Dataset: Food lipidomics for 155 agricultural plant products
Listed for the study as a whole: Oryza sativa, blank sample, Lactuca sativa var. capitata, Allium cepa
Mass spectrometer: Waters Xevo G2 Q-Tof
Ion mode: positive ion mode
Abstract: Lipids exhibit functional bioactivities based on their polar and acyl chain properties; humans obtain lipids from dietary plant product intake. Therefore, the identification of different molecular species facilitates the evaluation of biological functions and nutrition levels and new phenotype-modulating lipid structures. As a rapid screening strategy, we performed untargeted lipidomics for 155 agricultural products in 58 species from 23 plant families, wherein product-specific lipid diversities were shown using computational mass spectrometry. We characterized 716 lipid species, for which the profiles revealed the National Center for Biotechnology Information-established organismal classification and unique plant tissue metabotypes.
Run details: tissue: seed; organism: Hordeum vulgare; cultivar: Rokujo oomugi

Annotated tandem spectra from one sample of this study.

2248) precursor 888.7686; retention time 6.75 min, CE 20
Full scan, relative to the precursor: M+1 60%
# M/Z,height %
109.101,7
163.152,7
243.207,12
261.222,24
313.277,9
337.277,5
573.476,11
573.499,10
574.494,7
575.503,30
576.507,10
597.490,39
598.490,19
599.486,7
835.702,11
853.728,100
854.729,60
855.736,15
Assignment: The ion is C55H102NO7+. Class: Glycerolipids. Confidence 0.98.
Fragment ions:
  109.101: C8H13+
  261.222: C18H29O+
  575.503: C37H67O4+
  599.486: C35H67O7+
  853.728: C55H97O6+ loss of H2O + NH3
  854.729: C54H96NO6+ loss of CH6O

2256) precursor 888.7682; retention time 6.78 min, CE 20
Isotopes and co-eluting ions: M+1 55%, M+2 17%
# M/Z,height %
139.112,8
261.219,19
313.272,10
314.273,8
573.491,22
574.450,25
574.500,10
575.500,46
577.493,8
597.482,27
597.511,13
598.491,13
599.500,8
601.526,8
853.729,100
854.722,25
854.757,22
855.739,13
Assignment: The ion is C55H102NO7+. Class: Glycerolipids. Confidence 0.98.
Fragment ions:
  139.112: C9H15O+
  313.272: C19H37O3+
  573.491: C37H65O4+
  574.450: C35H60NO5+
  574.500: C33H68NO6+
  575.500: C37H67O4+
  597.511: C36H69O6+
  599.500: C39H67O4+
  853.729: C55H97O6+ loss of H2O + NH3
  854.722: C54H96NO6+ loss of CH6O

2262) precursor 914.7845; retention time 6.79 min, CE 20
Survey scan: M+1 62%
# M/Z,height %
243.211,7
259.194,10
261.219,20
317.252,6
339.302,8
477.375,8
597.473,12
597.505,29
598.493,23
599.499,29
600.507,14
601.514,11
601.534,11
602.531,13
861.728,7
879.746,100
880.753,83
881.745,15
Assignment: [M+NH4]+ of C57H100O7. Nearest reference: TG 54:5;O; the fit is partial. (triacylglycerol).
Fragment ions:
  243.211: C18H27+
  599.499: C39H67O4+
  601.514: C39H69O4+
  602.531: C35H72NO6+
  879.746: C57H99O6+ loss of H2O + NH3

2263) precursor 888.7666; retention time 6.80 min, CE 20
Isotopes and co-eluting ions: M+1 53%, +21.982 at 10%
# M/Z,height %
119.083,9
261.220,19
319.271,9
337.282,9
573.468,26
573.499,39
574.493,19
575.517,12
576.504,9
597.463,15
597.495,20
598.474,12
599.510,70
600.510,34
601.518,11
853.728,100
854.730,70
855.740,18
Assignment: The ion is C55H102NO7+. Class: Glycerolipids. Confidence 0.98.
Fragment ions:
  261.220: C18H29O+
  573.468: C33H65O7+
  576.504: C36H66NO4+
  601.518: C39H69O4+
  853.728: C55H97O6+ loss of H2O + NH3
  854.730: C54H96NO6+ loss of CH6O

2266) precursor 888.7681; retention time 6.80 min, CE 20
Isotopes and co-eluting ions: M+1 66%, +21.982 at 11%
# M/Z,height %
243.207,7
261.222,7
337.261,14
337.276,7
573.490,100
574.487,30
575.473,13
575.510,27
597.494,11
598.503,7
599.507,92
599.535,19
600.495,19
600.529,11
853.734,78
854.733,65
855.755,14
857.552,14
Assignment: The ion is C55H102NO7+. Class: Glycerolipids. Confidence 0.98.
Fragment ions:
  261.222: C18H29O+
  337.276: C21H37O3+
  573.490: C37H65O4+
  574.487: C36H64NO4+
  598.503: C35H68NO6+
  599.507: C39H67O4+
  599.535: C40H71O3+
  853.734: C55H97O6+ loss of H2O + NH3

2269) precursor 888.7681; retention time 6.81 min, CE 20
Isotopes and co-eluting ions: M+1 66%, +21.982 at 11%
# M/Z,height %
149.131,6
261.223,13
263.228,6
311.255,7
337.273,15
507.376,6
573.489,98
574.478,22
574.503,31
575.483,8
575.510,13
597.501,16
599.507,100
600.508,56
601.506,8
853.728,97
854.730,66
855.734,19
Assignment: The ion is C55H102NO7+. Class: Glycerolipids. Confidence 0.98.
Fragment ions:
  149.131: C11H17+
  261.223: C18H29O+
  311.255: C19H35O3+
  337.273: C21H37O3+
  573.489: C37H65O4+
  574.503: C33H68NO6+
  599.507: C39H67O4+
  601.506: C35H69O7+
  853.728: C55H97O6+ loss of H2O + NH3
  854.730: C54H96NO6+ loss of CH6O

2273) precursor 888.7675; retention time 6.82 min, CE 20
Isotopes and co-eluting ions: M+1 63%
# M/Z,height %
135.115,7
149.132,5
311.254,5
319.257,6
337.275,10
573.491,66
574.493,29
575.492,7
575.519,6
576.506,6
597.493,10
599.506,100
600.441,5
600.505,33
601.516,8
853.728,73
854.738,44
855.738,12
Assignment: Ion C55H102NO7+, likely [M+NH4]+ of C55H98O7; structure open. Class: Glycerolipids. Confidence 0.94.
Fragment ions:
  149.132: C11H17+
  337.275: C21H37O3+
  573.491: C37H65O4+
  599.506: C39H67O4+
  601.516: C39H69O4+
  853.728: C55H97O6+ loss of H2O + NH3

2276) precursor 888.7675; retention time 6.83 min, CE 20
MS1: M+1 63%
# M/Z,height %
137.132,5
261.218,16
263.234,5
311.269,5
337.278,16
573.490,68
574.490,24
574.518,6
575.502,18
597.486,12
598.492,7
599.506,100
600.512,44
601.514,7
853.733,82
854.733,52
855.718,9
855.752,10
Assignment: Ion C55H102NO7+, likely [M+NH4]+ of C55H98O7; structure open. Class: Glycerolipids. Confidence 0.95.
Fragment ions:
  137.132: C10H17+
  573.490: C37H65O4+
  574.518: C37H68NO3+
  575.502: C37H67O4+
  599.506: C39H67O4+
  853.733: C55H97O6+ loss of H2O + NH3

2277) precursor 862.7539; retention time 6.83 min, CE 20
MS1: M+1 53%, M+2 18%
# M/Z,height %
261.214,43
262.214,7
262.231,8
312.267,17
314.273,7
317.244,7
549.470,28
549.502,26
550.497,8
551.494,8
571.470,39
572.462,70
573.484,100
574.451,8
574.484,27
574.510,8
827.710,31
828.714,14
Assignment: No annotation.

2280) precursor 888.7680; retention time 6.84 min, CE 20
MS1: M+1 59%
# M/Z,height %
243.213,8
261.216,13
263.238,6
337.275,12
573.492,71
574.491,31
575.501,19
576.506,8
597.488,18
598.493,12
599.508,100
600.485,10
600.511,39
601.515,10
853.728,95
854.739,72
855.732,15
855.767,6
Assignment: Ion C55H102NO7+, likely [M+NH4]+ of C55H98O7; structure open. Class: Glycerolipids. Confidence 0.96.
Fragment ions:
  243.213: C18H27+
  263.238: C18H31O+
  337.275: C21H37O3+
  573.492: C37H65O4+
  575.501: C37H67O4+
  599.508: C39H67O4+
  600.485: C34H66NO7+
  853.728: C55H97O6+ loss of H2O + NH3

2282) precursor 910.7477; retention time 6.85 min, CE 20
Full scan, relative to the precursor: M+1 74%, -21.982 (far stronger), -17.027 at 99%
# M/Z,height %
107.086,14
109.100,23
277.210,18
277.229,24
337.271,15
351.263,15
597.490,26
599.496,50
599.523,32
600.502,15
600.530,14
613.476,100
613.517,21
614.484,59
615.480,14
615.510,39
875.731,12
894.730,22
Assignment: The ion is C55H101NNaO7+. This ion alone may not settle the call. Confidence 0.96.
Fragment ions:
  107.086: C8H11+
  351.263: C23H36NaO+
  599.496: C37H68NaO4+
  599.523: C36H71O6+
  613.476: C37H66NaO5+

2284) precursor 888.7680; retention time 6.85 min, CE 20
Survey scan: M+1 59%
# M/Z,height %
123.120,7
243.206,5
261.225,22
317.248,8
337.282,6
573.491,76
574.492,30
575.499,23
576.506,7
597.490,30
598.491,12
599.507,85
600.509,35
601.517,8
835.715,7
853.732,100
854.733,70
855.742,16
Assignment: Ion C55H102NO7+, likely [M+NH4]+ of C55H98O7; structure open. Class: Glycerolipids. Confidence 0.97.
Fragment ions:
  317.248: C21H33O2+
  573.491: C37H65O4+
  575.499: C37H67O4+
  599.507: C39H67O4+
  601.517: C39H69O4+
  835.715: C55H95O5+ loss of 2 H2O + NH3
  853.732: C55H97O6+ loss of H2O + NH3

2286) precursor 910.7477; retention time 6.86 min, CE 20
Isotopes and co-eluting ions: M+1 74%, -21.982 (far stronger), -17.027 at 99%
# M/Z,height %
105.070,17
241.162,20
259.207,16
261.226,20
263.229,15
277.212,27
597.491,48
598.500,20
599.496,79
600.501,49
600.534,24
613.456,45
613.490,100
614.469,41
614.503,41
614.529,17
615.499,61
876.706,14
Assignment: The ion is C55H101NNaO7+. This ion alone may not settle the call. Confidence 0.96.
Fragment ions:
  105.070: C8H9+
  259.207: C18H27O+
  277.212: C16H30NaO2+
  597.491: C39H65O4+
  614.503: C35H68NO7+

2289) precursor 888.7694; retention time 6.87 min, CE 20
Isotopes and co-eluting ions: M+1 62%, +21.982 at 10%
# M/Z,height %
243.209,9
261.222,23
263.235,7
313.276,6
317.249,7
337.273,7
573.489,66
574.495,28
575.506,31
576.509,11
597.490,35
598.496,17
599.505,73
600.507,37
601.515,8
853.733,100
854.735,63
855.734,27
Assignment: The ion is C55H102NO7+. Class: Glycerolipids. Confidence 0.98.
Fragment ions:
  243.209: C18H27+
  261.222: C18H29O+
  263.235: C18H31O+
  313.276: C19H37O3+
  317.249: C21H33O2+
  337.273: C21H37O3+
  573.489: C37H65O4+
  575.506: C37H67O4+
  599.505: C39H67O4+
  601.515: C39H69O4+
  853.733: C55H97O6+ loss of H2O + NH3

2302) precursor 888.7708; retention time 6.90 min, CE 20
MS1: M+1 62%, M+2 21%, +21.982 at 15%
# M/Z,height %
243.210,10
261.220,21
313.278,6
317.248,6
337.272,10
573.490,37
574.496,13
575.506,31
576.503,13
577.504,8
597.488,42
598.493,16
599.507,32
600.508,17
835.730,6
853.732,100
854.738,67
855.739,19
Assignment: Ion C55H102NO7+, likely [M+NH4]+ of C55H98O7; structure open. Class: Glycerolipids. Confidence 0.98.
Fragment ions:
  243.210: C18H27+
  261.220: C18H29O+
  317.248: C21H33O2+
  337.272: C21H37O3+
  573.490: C37H65O4+
  575.506: C37H67O4+
  576.503: C36H66NO4+
  577.504: C33H69O7+
  599.507: C39H67O4+
  853.732: C55H97O6+ loss of H2O + NH3

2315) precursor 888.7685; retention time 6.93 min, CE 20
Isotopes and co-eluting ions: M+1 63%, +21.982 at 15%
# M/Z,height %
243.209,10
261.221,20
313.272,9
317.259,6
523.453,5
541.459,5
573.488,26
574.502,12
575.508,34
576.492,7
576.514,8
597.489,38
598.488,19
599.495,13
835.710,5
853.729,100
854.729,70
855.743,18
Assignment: The ion is C55H102NO7+. Class: Glycerolipids. Confidence 0.99.
Fragment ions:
  243.209: C18H27+
  261.221: C18H29O+
  313.272: C19H37O3+
  541.459: C36H61O3+
  573.488: C37H65O4+
  574.502: C33H68NO6+
  575.508: C37H67O4+
  835.710: C55H95O5+ loss of 2 H2O + NH3
  853.729: C55H97O6+ loss of H2O + NH3
  854.729: C54H96NO6+ loss of CH6O

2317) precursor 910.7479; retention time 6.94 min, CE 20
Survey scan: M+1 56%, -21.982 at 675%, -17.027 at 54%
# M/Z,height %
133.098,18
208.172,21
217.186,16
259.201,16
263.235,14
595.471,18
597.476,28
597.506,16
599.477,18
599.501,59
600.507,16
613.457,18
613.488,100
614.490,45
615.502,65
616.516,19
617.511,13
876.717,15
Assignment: The ion is C57H100NO7+. Class: Glycerolipids. Confidence 1.00.
Fragment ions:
  263.235: C18H31O+
  595.471: C39H63O4+
  597.506: C36H69O6+
  599.501: C39H67O4+
  613.488: C39H65O5+
  615.502: C39H67O5+
  616.516: C35H70NO7+
  617.511: C39H69O5+

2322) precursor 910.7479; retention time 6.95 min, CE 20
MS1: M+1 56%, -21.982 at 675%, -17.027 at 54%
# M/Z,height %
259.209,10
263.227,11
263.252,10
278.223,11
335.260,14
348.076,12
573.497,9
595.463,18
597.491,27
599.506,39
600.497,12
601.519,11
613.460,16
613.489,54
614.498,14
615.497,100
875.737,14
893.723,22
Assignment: The ion is C57H100NO7+. Class: Glycerolipids. Confidence 0.96.
Fragment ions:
  597.491: C39H65O4+
  599.506: C39H67O4+
  600.497: C38H66NO4+
  601.519: C39H69O4+
  614.498: C35H68NO7+
  615.497: C39H67O5+
  893.723: C57H97O7+ loss of NH3

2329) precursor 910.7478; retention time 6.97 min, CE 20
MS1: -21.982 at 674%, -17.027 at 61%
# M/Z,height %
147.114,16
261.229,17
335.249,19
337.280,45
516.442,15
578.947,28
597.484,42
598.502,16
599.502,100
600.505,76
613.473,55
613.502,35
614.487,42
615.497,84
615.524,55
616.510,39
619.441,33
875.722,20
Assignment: The ion is C57H100NO7+. Class: Glycerolipids. Confidence 0.98.
Fragment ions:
  516.442: C33H58NO3+
  597.484: C39H65O4+
  598.502: C35H68NO6+
  599.502: C39H67O4+
  613.502: C36H69O7+
  615.497: C39H67O5+
  616.510: C35H70NO7+

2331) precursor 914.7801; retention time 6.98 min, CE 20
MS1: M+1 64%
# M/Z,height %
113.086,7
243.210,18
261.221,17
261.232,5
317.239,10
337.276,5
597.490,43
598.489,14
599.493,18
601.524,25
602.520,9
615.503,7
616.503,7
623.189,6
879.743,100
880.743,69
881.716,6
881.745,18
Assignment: The ion is C57H104NO7+. Class: Glycerolipids. Confidence 0.98.
Fragment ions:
  243.210: C18H27+
  261.221: C18H29O+
  337.276: C21H37O3+
  597.490: C39H65O4+
  601.524: C39H69O4+
  615.503: C39H67O5+
  879.743: C57H99O6+ loss of H2O + NH3
  880.743: C56H98NO6+ loss of CH6O

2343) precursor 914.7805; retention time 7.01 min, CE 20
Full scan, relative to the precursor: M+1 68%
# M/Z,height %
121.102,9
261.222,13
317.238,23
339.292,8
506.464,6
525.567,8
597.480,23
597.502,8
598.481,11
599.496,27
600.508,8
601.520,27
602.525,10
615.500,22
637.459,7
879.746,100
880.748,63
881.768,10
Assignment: The ion is C57H104NO7+. Class: Glycerolipids. Confidence 0.98.
Fragment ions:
  121.102: C9H13+
  261.222: C18H29O+
  601.520: C39H69O4+
  615.500: C39H67O5+
  879.746: C57H99O6+ loss of H2O + NH3

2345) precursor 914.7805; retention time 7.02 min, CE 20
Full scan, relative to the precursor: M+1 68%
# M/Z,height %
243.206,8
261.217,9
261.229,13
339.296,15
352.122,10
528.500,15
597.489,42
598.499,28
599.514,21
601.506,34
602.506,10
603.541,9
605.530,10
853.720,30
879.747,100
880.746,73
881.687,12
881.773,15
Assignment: The ion is C57H104NO7+. Class: Glycerolipids. Confidence 0.91.
Fragment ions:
  528.500: C32H66NO4+
  597.489: C39H65O4+
  601.506: C35H69O7+
  605.530: C35H73O7+
  879.747: C57H99O6+ loss of H2O + NH3
  880.746: C56H98NO6+ loss of CH6O

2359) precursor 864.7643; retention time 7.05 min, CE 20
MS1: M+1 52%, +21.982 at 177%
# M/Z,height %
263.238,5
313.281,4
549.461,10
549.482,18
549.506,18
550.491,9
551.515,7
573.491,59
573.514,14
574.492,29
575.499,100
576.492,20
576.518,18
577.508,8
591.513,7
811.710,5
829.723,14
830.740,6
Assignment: Level 3: C53H98O7 | [M+NH4]+ | TG 50:2;O or isomer. Belongs to triacylglycerol.
Fragment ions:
  263.238: C18H31O+
  575.499: C37H67O4+
  829.723: C53H97O6+ loss of H2O + NH3

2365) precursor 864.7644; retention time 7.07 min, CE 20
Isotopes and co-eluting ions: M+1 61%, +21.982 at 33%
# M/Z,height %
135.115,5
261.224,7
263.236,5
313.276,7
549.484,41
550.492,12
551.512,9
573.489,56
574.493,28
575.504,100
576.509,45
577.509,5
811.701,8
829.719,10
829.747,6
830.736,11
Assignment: [M+NH4]+ of TG 50:2;O, C53H98O7; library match, given at the level the spectrum supports. Class: triacylglycerol.
Fragment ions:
  263.236: C18H31O+
  549.484: C35H65O4+
  575.504: C37H67O4+

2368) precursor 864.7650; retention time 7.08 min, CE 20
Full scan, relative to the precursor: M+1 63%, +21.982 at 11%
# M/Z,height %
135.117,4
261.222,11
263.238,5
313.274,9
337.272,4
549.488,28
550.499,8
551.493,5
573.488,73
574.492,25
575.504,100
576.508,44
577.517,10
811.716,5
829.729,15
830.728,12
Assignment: TG 50:2;O, C53H98O7, [M+NH4]+ (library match). Only the total of carbons and double bonds is known. (triacylglycerol).
Fragment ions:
  135.117: C10H15+
  261.222: C18H29O+
  263.238: C18H31O+
  313.274: C19H37O3+
  337.272: C21H37O3+
  549.488: C35H65O4+
  575.504: C37H67O4+
  577.517: C37H69O4+
  811.716: C53H95O5+ loss of 2 H2O + NH3
  829.729: C53H97O6+ loss of H2O + NH3
  830.728: C52H96NO6+ loss of CH6O

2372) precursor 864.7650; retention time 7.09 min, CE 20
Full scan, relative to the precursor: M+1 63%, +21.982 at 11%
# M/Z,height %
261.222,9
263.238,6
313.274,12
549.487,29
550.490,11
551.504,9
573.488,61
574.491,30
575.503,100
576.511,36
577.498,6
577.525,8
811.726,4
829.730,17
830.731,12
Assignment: TG 50:2;O, C53H98O7, [M+NH4]+ (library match). Class: triacylglycerol.
Fragment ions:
  261.222: C18H29O+
  263.238: C18H31O+
  313.274: C19H37O3+
  549.487: C35H65O4+
  551.504: C35H67O4+
  575.503: C37H67O4+
  829.730: C53H97O6+ loss of H2O + NH3

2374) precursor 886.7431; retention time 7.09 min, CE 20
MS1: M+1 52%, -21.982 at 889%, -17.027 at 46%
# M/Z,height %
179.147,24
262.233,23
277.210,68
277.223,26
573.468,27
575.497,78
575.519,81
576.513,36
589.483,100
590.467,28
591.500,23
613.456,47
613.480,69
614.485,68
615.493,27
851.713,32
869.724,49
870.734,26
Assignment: The ion is C53H101NNaO7+. This ion alone may not settle the call. Confidence 0.94.
Fragment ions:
  573.468: C33H65O7+
  575.497: C35H68NaO4+
  613.480: C37H66NaO5+
  615.493: C37H68NaO5+
  869.724: C53H98NaO7+ loss of NH3

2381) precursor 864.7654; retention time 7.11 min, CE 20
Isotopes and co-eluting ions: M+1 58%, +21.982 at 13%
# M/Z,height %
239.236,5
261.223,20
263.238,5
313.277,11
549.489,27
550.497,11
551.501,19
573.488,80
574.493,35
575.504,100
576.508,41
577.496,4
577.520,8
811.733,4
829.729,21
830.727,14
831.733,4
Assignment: TG 50:2;O, C53H98O7, [M+NH4]+ (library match). Class: triacylglycerol.
Fragment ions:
  261.223: C18H29O+
  263.238: C18H31O+
  549.489: C35H65O4+
  575.504: C37H67O4+
  577.520: C37H69O4+
  829.729: C53H97O6+ loss of H2O + NH3
  830.727: C52H96NO6+ loss of CH6O

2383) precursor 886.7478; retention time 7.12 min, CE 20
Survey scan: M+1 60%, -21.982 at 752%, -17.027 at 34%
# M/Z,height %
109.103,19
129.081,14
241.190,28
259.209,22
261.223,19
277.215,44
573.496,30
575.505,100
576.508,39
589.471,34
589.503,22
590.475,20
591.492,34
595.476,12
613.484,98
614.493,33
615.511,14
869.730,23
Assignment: The ion is C53H101NNaO7+. This ion alone may not settle the call. Confidence 0.96.
Fragment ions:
  261.223: C18H29O+
  589.503: C34H69O7+
  591.492: C35H68NaO5+
  613.484: C37H66NaO5+
  614.493: C33H69NNaO7+
